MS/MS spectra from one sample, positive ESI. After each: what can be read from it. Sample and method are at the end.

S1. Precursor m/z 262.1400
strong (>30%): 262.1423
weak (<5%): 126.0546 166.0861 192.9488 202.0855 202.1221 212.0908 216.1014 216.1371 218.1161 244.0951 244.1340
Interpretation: No annotation. Eluted at 0.7 min.

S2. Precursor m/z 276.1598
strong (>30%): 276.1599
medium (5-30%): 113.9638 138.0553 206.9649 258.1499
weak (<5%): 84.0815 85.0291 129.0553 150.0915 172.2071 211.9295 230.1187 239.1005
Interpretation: Ion formula C16H22NO3+; adduct and structure open. (p = 0.92). Eluted at 0.7 min.
Assigned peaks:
  84.0815 C5H10N+
  85.0291 C4H5O2+
  129.0553 C6H9O3+
  138.0553 C7H8NO2+
  150.0915 C9H12NO+
  230.1187 C14H16NO2+ (C2H6O lost)
  258.1499 C16H20NO2+ (H2O lost)
  276.1599 C16H22NO3+ precursor

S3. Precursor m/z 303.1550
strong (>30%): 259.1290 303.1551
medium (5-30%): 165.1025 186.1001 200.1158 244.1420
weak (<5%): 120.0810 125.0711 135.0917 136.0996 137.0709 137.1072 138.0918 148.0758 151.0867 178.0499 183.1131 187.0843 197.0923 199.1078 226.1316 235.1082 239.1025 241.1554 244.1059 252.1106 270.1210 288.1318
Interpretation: C13H23N2O6+; most likely C13H22N2O6 as [M+H]+. No structure assigned. Likely class: Carboxylic acids and derivatives. (p = 1.00). Eluted at 0.8 min.
Assigned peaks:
  151.0867 C8H11N2O+
  165.1025 C9H13N2O+
  183.1131 C9H15N2O2+
  197.0923 C9H13N2O3+
  199.1078 C9H15N2O3+
  259.1290 C11H19N2O5+ (C2H4O lost)
  303.1551 C13H23N2O6+ precursor
Chance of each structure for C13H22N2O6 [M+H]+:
  CN=C1CC(O)(CO)CC(NC(C(=O)O)C(C)O)=C1OC: 0.39
  COC1=C(NCC(C)O)CC(O)(CO)CC1=NCC(=O)O: 0.14
  Palythinol, COC1=C(NC(C)CO)CC(O)(CO)CC1=NCC(=O)O: 0.10
  none of these: 0.37

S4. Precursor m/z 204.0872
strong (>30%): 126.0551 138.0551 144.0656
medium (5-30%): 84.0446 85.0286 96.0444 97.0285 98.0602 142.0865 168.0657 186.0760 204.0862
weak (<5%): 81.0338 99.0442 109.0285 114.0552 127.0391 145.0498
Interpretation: C8H15NO6, seen as [M+H-H2O]+. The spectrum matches N-acetylglucosamine, CC(=O)NC1C(O)OC(CO)C(O)C1O (MSI level 2). The isomer N-Acetyl-D-Mannosamine (CC(=O)NC(C=O)C(O)C(O)C(O)CO) fits about as well. Belongs to Organooxygen compounds. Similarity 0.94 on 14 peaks. Eluted at 0.8 min.
Assigned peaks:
  81.0338 C5H5O+
  84.0446 C4H6NO+
  96.0444 C5H6NO+
  97.0285 C5H5O2+
  98.0602 C5H8NO+
  99.0442 C5H7O2+
  109.0285 C6H5O2+ (C2H9NO3 lost)
  114.0552 C5H8NO2+ (C3H6O3 lost)
  126.0551 C6H8NO2+ (C2H6O3 lost)
  127.0391 C6H7O3+ (C2H7NO2 lost)
  138.0551 C7H8NO2+ (CH6O3 lost)
  144.0656 C6H10NO3+ (C2H4O2 lost)
  168.0657 C8H10NO3+ (2 H2O lost)
  186.0760 C8H12NO4+ (H2O lost)
  204.0862 C8H14NO5+ precursor

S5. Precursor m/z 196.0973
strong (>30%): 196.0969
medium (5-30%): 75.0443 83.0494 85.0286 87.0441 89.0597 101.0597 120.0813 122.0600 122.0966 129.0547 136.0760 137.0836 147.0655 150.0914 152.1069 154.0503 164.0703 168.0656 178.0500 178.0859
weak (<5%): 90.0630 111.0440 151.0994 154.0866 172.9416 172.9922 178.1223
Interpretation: Ion formula C10H14NO3+; adduct and structure open. (p = 0.94). Eluted at 0.9 min.
Assigned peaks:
  75.0443 C3H7O2+
  83.0494 C5H7O+
  85.0286 C4H5O2+
  87.0441 C4H7O2+
  89.0597 C4H9O2+
  101.0597 C5H9O2+ (C5H5NO lost)
  111.0440 C6H7O2+ (C4H7NO lost)
  120.0813 C8H10N+ (C2H4O3 lost)
  122.0600 C7H8NO+ (C3H6O2 lost)
  122.0966 C8H12N+ (C2H2O3 lost)
  129.0547 C6H9O3+ (C4H5N lost)
  136.0760 C8H10NO+ (C2H4O2 lost)
  137.0836 C8H11NO+•
  150.0914 C9H12NO+ (CH2O2 lost)
  152.1069 C9H14NO+ (CO2 lost)
  154.0503 C7H8NO3+ (C3H6 lost)
  154.0866 C8H12NO2+ (C2H2O lost)
  164.0703 C9H10NO2+ (CH4O lost)
  168.0656 C8H10NO3+ (C2H4 lost)
  178.0859 C10H12NO2+ (H2O lost)
  196.0969 C10H14NO3+ precursor

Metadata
Source given for the study: environmental samples
Acquired on: Q Exactive
Extract: solid-phase extraction (PPL)
Setting: coral reef, Moorea
Material: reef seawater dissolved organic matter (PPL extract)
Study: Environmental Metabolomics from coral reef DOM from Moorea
